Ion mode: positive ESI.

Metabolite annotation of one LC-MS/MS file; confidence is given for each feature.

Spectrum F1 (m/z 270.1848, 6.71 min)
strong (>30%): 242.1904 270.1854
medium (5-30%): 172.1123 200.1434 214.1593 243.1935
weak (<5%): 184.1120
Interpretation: Likely formula C18H23NO ([M+H]+, ion C18H24NO+). (p = 0.81).
Fragment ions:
  m/z 172.1123 C12H14N+ (C6H10O lost)
  m/z 200.1434 C14H18N+ (C4H6O lost)
  m/z 214.1593 C15H20N+ (C3H4O lost)
  m/z 242.1904 C17H24N+ (CO lost)
  m/z 270.1854 C18H24NO+ precursor

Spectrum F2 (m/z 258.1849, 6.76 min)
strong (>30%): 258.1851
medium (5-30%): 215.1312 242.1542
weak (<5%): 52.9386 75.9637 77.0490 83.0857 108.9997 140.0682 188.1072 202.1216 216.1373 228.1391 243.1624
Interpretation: Ion formula C17H24NO+; adduct and structure open. (p = 0.95).
Fragment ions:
  m/z 83.0857 C6H11+ (C11H13NO lost)
  m/z 188.1072 C12H14NO+ (C5H10 lost)
  m/z 215.1312 C14H17NO+•
  m/z 228.1391 C15H18NO+ (C2H6 lost)
  m/z 242.1542 C16H20NO+ (CH4 lost)
  m/z 243.1624 C16H21NO+•
  m/z 258.1851 C17H24NO+ precursor

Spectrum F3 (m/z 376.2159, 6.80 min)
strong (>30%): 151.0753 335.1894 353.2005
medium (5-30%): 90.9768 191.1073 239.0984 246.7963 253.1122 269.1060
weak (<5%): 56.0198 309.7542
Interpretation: No confident match or formula.

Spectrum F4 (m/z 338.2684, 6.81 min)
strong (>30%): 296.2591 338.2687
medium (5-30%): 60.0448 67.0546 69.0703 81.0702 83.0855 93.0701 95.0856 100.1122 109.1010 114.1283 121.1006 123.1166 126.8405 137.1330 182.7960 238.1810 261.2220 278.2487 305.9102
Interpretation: Ion formula C20H36NO3+; adduct and structure open. (p = 0.99).
Fragment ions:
  m/z 60.0448 C2H6NO+
  m/z 67.0546 C5H7+
  m/z 69.0703 C5H9+
  m/z 81.0702 C6H9+
  m/z 83.0855 C6H11+
  m/z 93.0701 C7H9+
  m/z 95.0856 C7H11+
  m/z 100.1122 C6H14N+
  m/z 109.1010 C8H13+
  m/z 114.1283 C7H16N+
  m/z 121.1006 C9H13+
  m/z 123.1166 C9H15+
  m/z 137.1330 C10H17+
  m/z 238.1810 C14H24NO2+ (C6H12O lost)
  m/z 261.2220 C18H29O+ (C2H7NO2 lost)
  m/z 278.2487 C18H32NO+ (C2H4O2 lost)
  m/z 296.2591 C18H34NO2+ (C2H2O lost)
  m/z 338.2687 C20H36NO3+ precursor

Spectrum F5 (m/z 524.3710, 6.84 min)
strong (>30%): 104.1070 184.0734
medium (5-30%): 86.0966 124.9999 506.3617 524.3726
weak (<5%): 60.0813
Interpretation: Fragments are those of a lysophosphatidylcholine. Mass fits LPC 18:0, C26H54NO7P, as [M+H]+. Branching and the place of the chain on the backbone are not determined.
Fragment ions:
  m/z 60.0813 C3H10N+
  m/z 86.0966 C5H12N+
  m/z 104.1070 C5H14NO+
  m/z 124.9999 C2H6O4P+
  m/z 184.0734 C5H15NO4P+
  m/z 506.3617 C26H53NO6P+ (H2O lost)
  m/z 524.3726 C26H55NO7P+ precursor

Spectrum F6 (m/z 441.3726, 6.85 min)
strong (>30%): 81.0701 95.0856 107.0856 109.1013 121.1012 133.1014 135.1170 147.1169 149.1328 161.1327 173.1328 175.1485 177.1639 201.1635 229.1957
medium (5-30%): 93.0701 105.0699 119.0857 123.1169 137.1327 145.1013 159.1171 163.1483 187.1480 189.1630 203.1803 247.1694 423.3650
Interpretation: Ion formula C30H49O2+; adduct and structure open. Class: Prenol lipids. (p = 1.00).
Fragment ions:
  m/z 81.0701 C6H9+
  m/z 93.0701 C7H9+
  m/z 95.0856 C7H11+
  m/z 105.0699 C8H9+
  m/z 107.0856 C8H11+
  m/z 109.1013 C8H13+
  m/z 119.0857 C9H11+
  m/z 121.1012 C9H13+
  m/z 123.1169 C9H15+
  m/z 133.1014 C10H13+
  m/z 135.1170 C10H15+
  m/z 137.1327 C10H17+
  m/z 145.1013 C11H13+
  m/z 147.1169 C11H15+
  m/z 149.1328 C11H17+
  m/z 159.1171 C12H15+
  m/z 161.1327 C12H17+
  m/z 163.1483 C12H19+
  m/z 173.1328 C13H17+
  m/z 175.1485 C13H19+
  m/z 177.1639 C13H21+
  m/z 187.1480 C14H19+
  m/z 189.1630 C14H21+
  m/z 201.1635 C15H21+
  m/z 203.1803 C15H23+
  m/z 229.1957 C17H25+
  m/z 247.1694 C16H23O2+ (C14H26 lost)
Structure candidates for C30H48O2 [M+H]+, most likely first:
  allobetulone, CC1(C)CCC23CCC4(C)C(CCC5C6(C)CCC(=O)C(C)(C)C6CCC54C)C2C1OC3, p=0.08
  Betulinaldehyde, C=C(C)C1CCC2(C=O)CCC3(C)C(CCC4C5(C)CCC(O)C(C)(C)C5CCC43C)C12, p=0.04
  CC1(C)CCC23CCC4(C)C(CCC5C6(C)C(=O)CCC(C)(C)C6CCC54C)C2C1OC3, p=0.04
  C=C(C=O)C1CCC2(C)CCC3(C)C(CCC4C5(C)CCC(O)C(C)(C)C5CCC43C)C12, p=0.03
  none of these, p=0.81

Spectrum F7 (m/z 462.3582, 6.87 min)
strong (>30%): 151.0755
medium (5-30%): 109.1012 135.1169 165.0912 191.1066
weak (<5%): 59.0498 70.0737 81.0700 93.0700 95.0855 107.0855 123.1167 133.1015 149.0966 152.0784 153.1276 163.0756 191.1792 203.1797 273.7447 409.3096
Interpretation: Likely formula C28H44O4 ([M+NH4]+, ion C28H48NO4+). Class: Prenol lipids. (p = 0.89).
Fragment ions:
  m/z 81.0700 C6H9+
  m/z 109.1012 C8H13+
  m/z 123.1167 C9H15+
  m/z 135.1169 C10H15+
  m/z 151.0755 C9H11O2+
  m/z 165.0912 C10H13O2+
  m/z 191.1066 C12H15O2+
  m/z 203.1797 C15H23+
  m/z 409.3096 C28H41O2+ (2 H2O + NH3 lost)

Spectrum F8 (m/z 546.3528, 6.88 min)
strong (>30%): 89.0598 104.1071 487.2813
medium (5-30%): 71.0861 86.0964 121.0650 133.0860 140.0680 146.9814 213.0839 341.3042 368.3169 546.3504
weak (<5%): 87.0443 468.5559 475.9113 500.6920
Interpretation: LPC 18:0, C26H54NO7P, [M+Na]+ (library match). Branching and the place of the chain on the backbone are not determined. Belongs to lysophosphatidylcholine.
Fragment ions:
  m/z 86.0964 C5H12N+
  m/z 104.1071 C5H14NO+
  m/z 121.0650 C8H9O+
  m/z 146.9814 C2H5NaO4P+
  m/z 341.3042 C21H41O3+
  m/z 487.2813 C23H45NaO7P+ (C3H9N lost)
  m/z 546.3504 C26H54NNaO7P+ precursor
